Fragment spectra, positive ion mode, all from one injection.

{"spectrum_id": 1, "charge": "1+", "prec_mz": 118.0658, "peakList": {"65.0394": [100, "C5H5+"],"91.0560": 76,"90.0471": 22,"92.0559": 13,"66.0417": 13,"118.0621": 11,"89.0402": 10,"58.0654": 9,"63.0276": 9,"77.0392": [6, "C6H5+"],"51.0256": 6,"78.0326": [5, "C5H4N+"],"54.0344": 4,"67.0291": 3,"75.0241": 3,"52.0310": 2,"61.0050": 2,"74.9180": 2}}
Annotation: The ion is C8H8N+. Estimated probability 1.00. Retention 1.5 min.

{"spectrum_id": 2, "charge": "1+", "prec_mz": 518.3265, "peakList": {"105.0703": [100, "C8H9+"],"81.0711": [19, "C6H9+"],"95.0840": [15, "C7H11+"],"106.0731": 12,"107.0836": 9,"200.1069": [9, "C13H14NO+"],"153.0525": 9,"270.1837": [8, "C18H24NO+"],"93.0735": 8,"123.1166": [7, "C9H15+"],"109.0976": 7,"67.0532": [7, "C5H7+"],"186.0886": 6,"96.0877": 5,"69.0349": 5,"254.1525": [5, "C17H20NO+"],"175.1431": 5,"139.0391": [4, "C7H7O3+"]}}
Annotation: The ion is C33H44NO4+. Class: Prenol lipids. Estimated probability 0.94. Retention 3.9 min.

{"spectrum_id": 3, "charge": "1+", "prec_mz": 338.3399, "peakList": {"55.0538": [100, "C4H7+"],"57.0690": [95, "C4H9+"],"69.0707": [90, "C5H9+"],"83.0850": [32, "C6H11+"],"71.0865": [27, "C5H11+"],"85.0985": 23,"100.0761": [21, "C5H10NO+"],"95.0818": 19,"108.0758": 16,"67.0518": 16,"97.0984": 15,"93.0683": [14, "C7H9+"],"109.1025": [13, "C8H13+"],"79.0552": [12, "C6H7+"],"97.0623": 9,"58.0710": 7,"107.0861": [6, "C8H11+"],"81.0700": [5, "C6H9+"]}}
Annotation: Likely formula C22H43NO ([M+H]+, ion C22H44NO+). Class: Fatty Acyls. Estimated probability 0.94. Retention 4.9 min.

{"spectrum_id": 4, "charge": "1+", "prec_mz": 148.1124, "peakList": {"77.0383": [100, "C6H5+"],"79.0542": [34, "C6H7+"],"51.0227": [20, "C4H3+"],"103.0522": 17,"93.0579": 5,"105.0658": 5,"58.0619": 3,"80.0578": 3,"91.0523": 3,"60.9882": 2,"67.0538": 2,"78.0402": 2,"55.9724": 2,"81.0716": 1,"53.0373": 1}}
Annotation: The ion is C10H14N+. Estimated probability 0.99. Retention 1.3 min.

{"spectrum_id": 5, "charge": "1+", "prec_mz": 234.1329, "peakList": {"60.0801": [100, "C3H10N+"],"57.0316": 56,"73.0298": [46, "C3H5O2+"],"79.0517": 23,"68.9964": [21, "C3HO2+"],"84.0761": 20,"59.0721": 18,"70.0624": 17,"103.0381": [16, "C4H7O3+"],"104.1066": [16, "C5H14NO+"],"103.0945": 16,"157.0719": 14,"51.0221": [12, "C4H3+"],"96.0805": [11, "C6H10N+"],"165.1383": 8,"58.0675": 6}}
Annotation: The ion is C10H20NO5+. Estimated probability 1.00. Retention 5.7 min.
Ranked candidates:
C[N+](C)(C)CCOC(=O)C(O)CCC(=O)O as [M]+ (in silico) 0.09
Hydroxypropionylcarnitine, C[N+](C)(C)CC(CC(=O)[O-])OC(=O)CCO as [M+H]+ 0.06
none of these 0.85

{"spectrum_id": 6, "charge": "1+", "prec_mz": 502.3523, "peakList": {"236.1995": [100, "C15H26NO+"],"110.0594": [73, "C6H8NO+"],"164.1064": [68, "C10H14NO+"],"93.0693": [61, "C7H9+"],"166.1237": [60, "C10H16NO+"],"107.0862": [57, "C8H11+"],"123.1177": [50, "C9H15+"],"81.0703": [48, "C6H9+"],"180.1375": [34, "C11H18NO+"],"109.1008": [33, "C8H13+"],"121.1007": [32, "C9H13+"],"220.1691": [29, "C14H22NO+"],"83.0139": [29, "C4H3O2+"],"79.0534": [29, "C6H7+"],"150.0933": 28,"95.0859": [28, "C7H11+"],"153.0527": 27,"124.0759": [27, "C7H10NO+"]}}
Annotation: Ion formula probably C30H48NO5+. Estimated probability 0.88. Retention 3.4 min.

{"spectrum_id": 7, "charge": "1+", "prec_mz": 209.2013, "peakList": {"97.0770": [100, "C5H9N2+"],"56.0505": [28, "C3H6N+"],"67.0547": [23, "C5H7+"],"91.0553": [16, "C7H7+"],"77.0377": [15, "C6H5+"],"57.0713": [14, "C4H9+"],"55.0545": [14, "C4H7+"],"94.0636": [11, "C6H8N+"],"67.0303": [8, "C3H3N2+"],"153.1367": 7,"109.0759": [7, "C6H9N2+"],"154.1491": 6,"106.0655": [6, "C7H8N+"],"55.0295": [6, "C2H3N2+"],"110.0819": 5,"93.0706": [5, "C7H9+"],"79.0549": [5, "C6H7+"],"102.0349": 5}}
Annotation: Likely formula C13H24N2 ([M+H]+, ion C13H25N2+). Estimated probability 0.90. Retention 1.6 min.

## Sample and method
Species named by the depositors: Marine sponges, algae and tunicates
Study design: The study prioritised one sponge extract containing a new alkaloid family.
Method: UPLC-QTOF MS/MS, Agilent 6545
Extract: n-BuOH partition of EtOH extract
Material: marine sponge n-BuOH extract
Study: Marine Specimens Lab
